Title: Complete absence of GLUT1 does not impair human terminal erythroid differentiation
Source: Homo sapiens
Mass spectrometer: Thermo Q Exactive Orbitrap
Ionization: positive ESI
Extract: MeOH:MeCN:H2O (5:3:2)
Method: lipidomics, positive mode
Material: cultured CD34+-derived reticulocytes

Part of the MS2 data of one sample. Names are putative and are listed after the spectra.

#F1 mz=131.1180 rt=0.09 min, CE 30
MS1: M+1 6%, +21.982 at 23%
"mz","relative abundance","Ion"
"131.1179","100.0","C6H15N2O+ (precursor)"
"88.0763","7.8","C4H10NO+ (C2H5N lost)"
"113.1075","3.5","C6H13N2+ (H2O lost)"
"70.0659","2.4","C4H8N+ (C2H7NO lost)"
"129.1024","1.7",""
"84.0814","1.7","C5H10N+ (CH5NO lost)"
#F2 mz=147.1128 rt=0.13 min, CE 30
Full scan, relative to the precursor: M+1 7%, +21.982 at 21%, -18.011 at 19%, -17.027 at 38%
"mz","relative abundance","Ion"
"147.1128","100.0","C6H15N2O2+ (precursor)"
"99.0921","24.8","C5H11N2+ (CH4O2 lost)"
"84.0813","14.1","C5H10N+ (CH5NO2 lost)"
"112.0999","10.8",""
"86.0607","8.4","C4H8NO+ (C2H7NO lost)"
"58.0660","7.2","C3H8N+ (C3H7NO2 lost)"
"87.1000","7.0",""
"122.9224","5.0",""
"86.0042","4.3",""
"66.0588","4.0",""
#F3 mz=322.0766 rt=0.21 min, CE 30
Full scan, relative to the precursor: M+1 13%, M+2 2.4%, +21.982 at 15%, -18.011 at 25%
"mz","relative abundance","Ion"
"212.0551","100.0","C9H10NO5+ (C2H6O5 lost)"
"84.0450","75.8","C4H6NO+"
"194.0446","63.0","C9H8NO4+ (C2H8O6 lost)"
"240.0499","50.4","C10H10NO6+ (CH6O4 lost)"
"258.0605","37.2","C10H12NO7+ (CH2O2 + H2O lost)"
"130.0499","33.1","C5H8NO3+ (C6H8O7 lost)"
"102.0553","25.1","C4H8NO2+"
"222.0394","24.5","C10H8NO5+ (CH8O5 lost)"
"174.0395","23.1","C6H8NO5+ (C5H8O5 lost)"
"85.0290","14.2","C4H5O2+"
"276.0709","13.5",""
"156.0289","13.2","C6H6NO4+ (C5H10O6 lost)"
"166.0497","8.8","C8H8NO3+ (C3H8O7 lost)"
"184.0602","5.1","C8H10NO4+ (C3H6O6 lost)"
"286.0553","4.9","C11H12NO8+ (2 H2O lost)"
"129.0183","4.4","C5H5O4+ (C6H11NO6 lost)"
"176.0341","4.0","C9H6NO3+ (C2H10O7 lost)"
"180.0288","3.9",""
"138.0184","3.8",""
"226.0344","3.7",""
"56.0504","3.6",""
#F4 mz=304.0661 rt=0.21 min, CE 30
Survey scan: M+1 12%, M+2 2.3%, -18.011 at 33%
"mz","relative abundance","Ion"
"212.0552","100.0","C9H10NO5+ (C2H4O4 lost)"
"194.0447","66.3","C9H8NO4+ (C2H6O5 lost)"
"84.0450","63.0","C4H6NO+"
"102.0554","22.9","C4H8NO2+"
"240.0500","22.7","C10H10NO6+ (CH2O2 + H2O lost)"
"166.0498","16.9","C8H8NO3+ (C3H6O6 lost)"
"85.0291","16.7","C4H5O2+"
"174.0396","16.4","C6H8NO5+ (C5H6O4 lost)"
"222.0395","15.9","C10H8NO5+ (CH6O4 lost)"
"156.0291","12.9","C6H6NO4+ (C5H8O5 lost)"
"258.0604","9.9","C10H12NO7+ (CH2O2 lost)"
"130.0500","9.3","C5H8NO3+ (C6H6O6 lost)"
"56.0504","8.9","C3H6N+"
"184.0604","7.7","C8H10NO4+ (C3H4O5 lost)"
"176.0343","7.5","C9H6NO3+ (C2H8O6 lost)"
"138.0187","6.8","C6H4NO3+ (C5H10O6 lost)"
"129.0183","5.8","C5H5O4+ (C6H9NO5 lost)"
"180.0292","3.5",""
"152.0340","3.2",""
#F5 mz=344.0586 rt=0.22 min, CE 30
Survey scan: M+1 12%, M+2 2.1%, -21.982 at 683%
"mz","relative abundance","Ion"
"170.0422","100.0","C5H9NNaO4+ (C6H6O6 lost)"
"344.0579","91.5","C11H15NNaO10+ (precursor)"
"215.0160","85.5","C6H8NaO7+ (C5H7NO3 lost)"
"152.0317","54.9","C5H7NNaO3+ (C6H8O7 lost)"
"284.0724","18.6",""
"124.0370","7.8","C4H7NNaO2+"
"284.0374","5.6","C9H11NNaO8+ (C2H4O2 lost)"
"197.0053","4.8","C6H6NaO6+ (C5H9NO4 lost)"
"326.0803","3.2",""
#F6 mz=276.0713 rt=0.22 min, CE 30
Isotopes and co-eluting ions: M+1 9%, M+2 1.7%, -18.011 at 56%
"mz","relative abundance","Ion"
"84.0450","100.0","C4H6NO+ (C6H8O7 lost)"
"102.0554","40.2","C4H8NO2+ (C6H6O6 lost)"
"130.0499","36.0","C5H8NO3+ (C5H6O5 lost)"
"147.0765","20.0",""
"156.0284","19.9",""
"212.0553","18.5","C9H10NO5+ (CH2O2 + H2O lost)"
"85.0290","18.1","C4H5O2+ (C6H9NO6 lost)"
"174.0397","13.6","C6H8NO5+ (C4H6O3 lost)"
"276.0688","13.3",""
"194.0449","11.3","C9H8NO4+ (CH6O4 lost)"
"138.0188","8.6","C6H4NO3+ (C4H10O5 lost)"
"166.0496","5.7","C8H8NO3+ (C2H6O5 lost)"
"152.0342","5.5","C7H6NO3+ (C3H8O5 lost)"
"230.0664","4.5","C9H12NO6+ (CH2O2 lost)"
"164.9297","4.5",""
"136.0478","3.9",""
#F7 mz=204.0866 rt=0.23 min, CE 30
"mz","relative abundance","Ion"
"85.0290","100.0","C4H5O2+ (C4H9NO3 lost)"
"145.0494","19.5","C6H9O4+ (C2H5NO lost)"
"60.0816","17.9","C3H10N+ (C5H4O5 lost)"
"144.1018","3.7",""
#F8 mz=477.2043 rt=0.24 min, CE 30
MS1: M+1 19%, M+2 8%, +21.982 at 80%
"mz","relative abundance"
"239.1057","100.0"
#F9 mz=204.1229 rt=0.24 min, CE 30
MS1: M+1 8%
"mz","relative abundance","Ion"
"85.0290","100.0","C4H5O2+ (C5H13NO2 lost)"
"204.1230","55.4","C9H18NO4+ (precursor)"
"145.0495","19.1","C6H9O4+ (C3H9N lost)"
"60.0816","17.1","C3H10N+ (C6H8O4 lost)"
"144.1019","3.5",""
#F10 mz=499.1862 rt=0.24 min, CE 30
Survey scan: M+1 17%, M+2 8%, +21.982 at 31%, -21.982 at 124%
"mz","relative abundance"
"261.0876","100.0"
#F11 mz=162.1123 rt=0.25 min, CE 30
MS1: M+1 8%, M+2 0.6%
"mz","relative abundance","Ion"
"162.1123","100.0","C7H16NO3+ (precursor)"
"103.0394","19.9","C4H7O3+ (C3H9N lost)"
"60.0816","15.5","C3H10N+ (C4H6O3 lost)"
"102.0918","5.0","C5H12NO+ (C2H4O2 lost)"
"85.0290","3.9","C4H5O2+ (C3H11NO lost)"
#F12 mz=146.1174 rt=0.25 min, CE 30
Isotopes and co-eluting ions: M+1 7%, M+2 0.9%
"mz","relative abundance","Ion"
"146.1174","100.0","C7H16NO2+ (precursor)"
"87.0446","57.0","C4H7O2+ (C3H9N lost)"
"60.0816","31.4","C3H10N+ (C4H6O2 lost)"
"72.0815","2.4","C4H10N+ (C3H6O2 lost)"
"104.9927","2.0",""
#F13 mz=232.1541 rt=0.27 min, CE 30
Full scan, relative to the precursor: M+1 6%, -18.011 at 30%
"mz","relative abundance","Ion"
"191.0402","100.0",""
"85.0291","93.2","C4H5O2+ (C7H17NO2 lost)"
"232.1540","34.9","C11H22NO4+ (precursor)"
"173.0804","16.7","C8H13O4+ (C3H9N lost)"
"173.0298","9.6",""
"60.0816","7.4","C3H10N+ (C8H12O4 lost)"
"150.0140","4.3",""
"144.1005","3.9",""
#F14 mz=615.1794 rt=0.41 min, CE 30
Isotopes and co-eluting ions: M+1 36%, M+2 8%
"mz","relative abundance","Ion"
"615.1793","100.0","C30H34BrF2N4O3+ (precursor)"
"556.1658","12.7",""
"497.1556","1.7",""
"597.1664","1.4","C30H32BrF2N4O2+ (H2O lost)"
"92.1030","0.7",""
"482.7498","0.6",""
"343.2179","0.6",""
"322.2429","0.6",""
"243.0736","0.5","C14H9F2N2+"
#F15 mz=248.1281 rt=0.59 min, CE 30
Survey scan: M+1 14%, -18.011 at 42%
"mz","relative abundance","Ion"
"149.0598","100.0","C9H9O2+ (C5H9NO lost)"
"121.0288","55.2","C7H5O2+ (C7H13NO lost)"
"202.0863","33.2","C12H12NO2+ (C2H6O lost)"
"104.9926","31.5",""
"92.1032","25.4",""
"248.1279","22.2","C14H18NO3+ (precursor)"
"80.0500","19.9","C5H6N+ (C9H12O3 lost)"
"108.0443","18.5","C6H6NO+ (C8H12O2 lost)"
"67.9756","15.1",""
"68.0328","13.6",""
"194.0572","12.8",""
"125.9378","10.9",""
"50.0721","8.9",""
#F16 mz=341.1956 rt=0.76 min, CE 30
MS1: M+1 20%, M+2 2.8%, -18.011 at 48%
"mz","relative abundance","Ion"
"267.1223","100.0","C14H19O5+ (C4H10O lost)"
"149.0596","50.0","C9H9O2+ (C9H20O4 lost)"
"107.0495","41.1","C7H7O+"
"163.1115","33.4","C11H15O+ (C7H14O5 lost)"
"101.0601","17.6","C5H9O2+"
"323.1851","17.0","C18H27O5+ (H2O lost)"
"71.0499","13.4","C4H7O+"
"83.0497","12.4","C5H7O+"
"119.0705","10.8","C5H11O3+"
"161.0807","5.2","C7H13O4+ (C11H16O2 lost)"
#F17 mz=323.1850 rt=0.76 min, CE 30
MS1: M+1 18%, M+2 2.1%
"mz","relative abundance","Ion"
"163.1115","100.0","C11H15O+ (C7H12O4 lost)"
"323.1874","61.6","C18H27O5+ (precursor)"
"161.0807","17.2","C7H13O4+ (C11H14O lost)"
"83.0498","13.9","C5H7O+"
"149.0595","10.7","C9H9O2+ (C9H18O3 lost)"
"267.1222","10.5",""
"101.0602","8.6","C5H9O2+"
"71.0499","7.4","C4H7O+"
"107.0494","6.2","C7H7O+"
"109.0291","4.4","C6H5O2+"
"57.0709","4.1","C4H9+"
"207.0060","3.3",""
#F18 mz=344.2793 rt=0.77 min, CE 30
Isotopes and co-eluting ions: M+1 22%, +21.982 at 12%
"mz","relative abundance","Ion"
"85.0289","100.0","C4H5O2+"
"344.2797","35.8","C19H38NO4+ (precursor)"
"215.0161","22.8",""
"60.0816","18.7","C3H10N+"
"92.1016","17.5",""
"89.9958","11.6",""
"68.0609","11.6",""
"67.0121","10.9",""
#F19 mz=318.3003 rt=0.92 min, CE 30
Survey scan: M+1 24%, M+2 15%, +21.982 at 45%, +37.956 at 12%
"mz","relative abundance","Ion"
"318.3000","100.0","C18H40NO3+ (precursor)"
"256.2632","48.0","C16H34NO+ (C2H6O2 lost)"
"92.1019","14.4",""
"170.1626","8.0",""
"169.2066","7.1",""
#F20 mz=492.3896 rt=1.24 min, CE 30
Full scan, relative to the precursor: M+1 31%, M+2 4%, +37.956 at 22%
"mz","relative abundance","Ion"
"89.0604","100.0",""
"163.1482","96.2","C12H19+"
"107.0858","85.2","C8H11+"
"149.1324","73.0","C11H17+"
"109.1016","66.5","C8H13+"
"121.1012","64.5","C9H13+"
"133.0856","62.6",""
"135.1169","60.7","C10H15+"
"69.0707","50.6","C5H9+"
"195.1220","48.6",""
"95.0860","44.4","C7H11+"
"219.2114","43.6","C16H27+"
"85.0734","40.3",""
"350.2856","39.1",""
"288.0634","36.9",""
"91.0631","36.7",""
"102.9496","36.1",""
"375.7483","35.3",""
"83.0859","34.9","C6H11+"
"59.0611","32.4",""
"63.0610","31.8",""
"66.0105","28.1","C4H2O+•"

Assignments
F1 (131.1180): The ion is C6H15N2O+.
F2 (147.1128): The ion is C6H15N2O2+.
F3 (322.0766): Ion C11H16NO10+, likely [M+H]+ of C11H15NO10; structure open. Likely class: Carboxylic acids and derivatives.
Structure candidates for C11H15NO10 [M+H]+, most likely first: O=C(O)CCC(NC(=O)CC(O)(CC(=O)O)C(=O)O)C(=O)O 30%; O=C(O)CCC(NC(=O)C(O)(CC(=O)O)CC(=O)O)C(=O)O 23%; NC(CCC(=O)O)C(=O)OC(CC(=O)O)(CC(=O)O)C(=O)O 5%; not listed 42%
F4 (304.0661): The ion is C11H14NO9+.
Structure candidates, most likely first: O=C(O)CCC(C(=O)O)N1C(=O)CC(O)(CC(=O)O)C1=O as [M+H]+ 18%; O=C(O)CCC(NC(=O)CC(O)(CC(=O)O)C(=O)O)C(=O)O as [M+H-H2O]+ 7%; not listed 75%
F5 (344.0586): Ion C11H15NNaO10+, likely [M+Na]+ of C11H15NO10; structure open.
Structure candidates for C11H15NO10 [M+Na]+, most likely first: O=C(O)CCC(NC(=O)CC(O)(CC(=O)O)C(=O)O)C(=O)O 16%; O=C(O)CCC(NC(=O)C(O)(CC(=O)O)CC(=O)O)C(=O)O 5%; NC(CCC(=O)OC(CC(=O)O)(CC(=O)O)C(=O)O)C(=O)O 5%; NC(CCC(=O)O)C(=O)OC(CC(=O)O)(CC(=O)O)C(=O)O 4%; not listed 70%
F6 (276.0713): The ion is C10H14NO8+.
F7 (204.0866): The ion is C8H14NO5+.
F8 (477.2043): The ion is C16H37N4O8S2+.
F9 (204.1229): The ion is C9H18NO4+.
F10 (499.1862): The ion is C16H36N4NaO8S2+. Another ion of the same compound would help confirm this.
F11 (162.1123): The ion is C7H16NO3+.
F12 (146.1174): The ion is C7H16NO2+.
F13 (232.1541): acylcarnitine; CAR 4:0; C11H21NO4; [M+H]+.
F14 (615.1794): Best formula C30H33BrF2N4O3 as [M+H]+; not identified further.
F15 (248.1281): The ion is C14H18NO3+.
F16 (341.1956): The ion is C18H29O6+.
F17 (323.1850): Ion formula probably C18H27O5+.
F18 (344.2793): The ion is C19H38NO4+.
F19 (318.3003): The ion is C18H40NO3+.
F20 (492.3896): The ion is C26H54NO7+.
